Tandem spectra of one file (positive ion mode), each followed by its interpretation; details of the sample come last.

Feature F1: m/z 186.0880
strong (>30%): 116.071 [C5H10NO2+] 186.088 [C7H12N3O3+ (precursor)]
medium (5-30%): 70.066 [C4H8N+] 84.045 [C4H6NO+] 114.055 [C5H8NO2+] 115.051 [C4H7N2O2+] 128.071 [C6H10NO2+] 140.082 [C6H10N3O+] 142.050 [C6H8NO3+] 142.087
Annotation: Tentative composition C7H12N3O3+. Retention 0.3 min.

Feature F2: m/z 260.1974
strong (>30%): 84.081 [C5H10N+] 86.097 [C5H12N+]
medium (5-30%): 85.029 [C4H5O2+] 129.103 [C6H13N2O+] 130.050 [C5H8NO3+] 147.077 [C5H11N2O3+] 147.113 [C6H15N2O2+] 148.061 243.171 [C12H23N2O3+] 260.197 [C12H26N3O3+ (precursor)]
Annotation: C12H26N3O3+; most likely C12H25N3O3 as [M+H]+. No structure assigned. Class: Carboxylic acids and derivatives. Retention 0.4 min.
Ranked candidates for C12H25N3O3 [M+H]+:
17% isoleucyl-lysine, CCC(C)C(N)C(=O)NC(CCCCN)C(=O)O
10% leucyllysine, CC(C)CC(N)C(=O)NC(CCCCN)C(=O)O
4% H-Lys-Leu-OH, CC(C)CC(NC(=O)C(N)CCCCN)C(=O)O
4% Lysyl-Isoleucine, CCC(C)C(NC(=O)C(N)CCCCN)C(=O)O
65% other

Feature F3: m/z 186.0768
strong (>30%): 140.071 [C7H10NO2+]
medium (5-30%): 84.045 [C4H6NO+] 86.097 [C5H12N+] 112.076 [C6H10NO+] 126.055 [C6H8NO2+] 128.071 [C6H10NO2+] 141.074 142.123 170.082 186.077 [C8H12NO4+ (precursor)]
Annotation: Ion formula C8H12NO4+; adduct and structure open. Retention 0.4 min.

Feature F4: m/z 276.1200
strong (>30%): 84.045 [C4H6NO+] 84.081 [C5H10N+] 130.050 [C5H8NO3+] 130.087 [C6H12NO2+] 138.056 [C7H8NO2+] 148.061 [C5H10NO4+] 276.120 [C10H18N3O6+ (precursor)]
medium (5-30%): 163.062 241.082 [C10H13N2O5+] 259.093 [C10H15N2O6+]
Annotation: Ion formula C10H18N3O6+; adduct and structure open. Retention 0.3 min.

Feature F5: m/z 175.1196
strong (>30%): 60.056 70.066 [C4H8N+] 113.071 [C5H9N2O+] 115.087 [C5H11N2O+] 116.071 [C5H10NO2+ (*CCCC(N)C(=O)O)] 159.077 175.120 [C6H15N4O2+ (precursor)]
medium (5-30%): 114.055 [C5H8NO2+] 130.098 [C5H12N3O+] 132.022
Annotation: [M+H]+ of C6H14N4O2: Arginine, NC(N)=NCCCC(N)C(=O)O. Retention 0.2 min.
Ranked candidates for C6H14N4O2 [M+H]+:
90% Arginine, NC(N)=NCCCC(N)C(=O)O
10% other

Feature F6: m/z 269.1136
strong (>30%): 60.045 [C2H6NO+] 84.081 [C5H10N+] 110.072 136.076 [C8H10NO+] 165.055 [C9H9O3+] 182.082 [C9H12NO3+] 223.108 [C11H15N2O3+] 269.113 [C12H17N2O5+ (precursor)]
medium (5-30%): 70.066 [C4H8N+] 253.155
Annotation: Ion formula C12H17N2O5+; adduct and structure open. Class: Carboxylic acids and derivatives. Retention 0.4 min.

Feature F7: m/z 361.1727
strong (>30%): 72.081 [C4H10N+] 86.097 [C5H12N+] 200.140 [C9H18N3O2+]
medium (5-30%): 84.081 [C5H10N+] 118.087 [C5H12NO2+] 129.103 [C6H13N2O+] 141.103 [C7H13N2O+] 147.077 [C5H11N2O3+] 155.118 [C8H15N2O+] 183.114 [C9H15N2O2+]
Annotation: C14H25N4O7+; most likely C14H24N4O7 as [M+H]+. No structure assigned. Retention 0.4 min.

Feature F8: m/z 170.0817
strong (>30%): 72.081 [C4H10N+] 110.060 [C6H8NO+] 124.076 [C7H10NO+] 152.071 [C8H10NO2+] 170.082 [C8H12NO3+ (precursor)]
medium (5-30%): 84.045 [C4H6NO+] 98.060 [C5H8NO+] 111.044 [C6H7O2+] 126.056 [C6H8NO2+] 153.066
Annotation: Ion formula C8H12NO3+; adduct and structure open. Retention 0.4 min.

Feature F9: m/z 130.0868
strong (>30%): 84.081 [C5H10N+] 130.087 [C6H12NO2+ (precursor)]
medium (5-30%): 70.066 [C4H8N+] 84.045 [C4H6NO+] 85.084 86.097 [C5H12N+]
weak (<5%): 85.048 87.044 113.000 114.092
Annotation: C6H12NO2+; most likely C6H11NO2 as [M+H]+. No structure assigned. Retention 0.3 min.
Ranked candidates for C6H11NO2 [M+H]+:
34% Pipecolic acid, O=C(O)C1CCCCN1
66% other

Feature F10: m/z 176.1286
strong (>30%): 72.081 [C4H10N+] 118.087 [C5H12NO2+] 129.103 133.032 159.077 176.129 [C8H18NO3+ (precursor)]
medium (5-30%): 70.066 [C4H8N+] 113.071 116.071 [C5H10NO2+] 140.108 [C8H14NO+]
Annotation: C8H18NO3+; most likely C8H17NO3 as [M+H]+. No structure assigned. Retention 0.3 min.
Ranked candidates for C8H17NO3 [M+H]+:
33% 5-(2-hydroxypropylamino)pentanoic acid, CC(O)CNCCCCC(=O)O
6% 5-(1-hydroxypropan-2-ylamino)pentanoic acid, CC(CO)NCCCCC(=O)O
61% other

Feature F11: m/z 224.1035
strong (>30%): 112.051 [C4H6N3O+] 206.093 [C10H12N3O2+]
medium (5-30%): 101.060 [C5H9O2+] 108.045 [C6H6NO+] 114.067 [C4H8N3O+] 122.060 [C7H8NO+] 123.092 [C7H11N2+] 164.082 [C8H10N3O+] 178.087 207.097
Annotation: C10H14N3O3+; most likely C10H13N3O3 as [M+H]+. No structure assigned. Retention 0.5 min.

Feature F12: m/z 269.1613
strong (>30%): 110.072 [C5H8N3+] 137.046 [C5H5N4O+]
medium (5-30%): 86.097 [C5H12N+] 132.102 [C6H14NO2+] 138.050 140.035 [C6H6NO3+] 156.077 [C6H10N3O2+] 223.156 [C11H19N4O+] 251.151 [C12H19N4O2+] 269.161 [C12H21N4O3+ (precursor)]
Annotation: C12H21N4O3+; most likely C12H20N4O3 as [M+H]+. No structure assigned. Retention 0.3 min.
Ranked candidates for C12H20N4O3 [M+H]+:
12% Histidinyl-Isoleucine, CCC(C)C(NC(=O)C(N)Cc1c[nH]cn1)C(=O)O
10% Histidinyl-Leucine, CC(C)CC(NC(=O)C(N)Cc1c[nH]cn1)C(=O)O
78% other

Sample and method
Species: Homo sapiens
Instrument: Q Exactive
Run details: extract: methanol-water (1:1); material: feces; treatment: omnivore diet; material form: aqueous; method: Q Exactive, C18 reverse phase, positive mode
Title: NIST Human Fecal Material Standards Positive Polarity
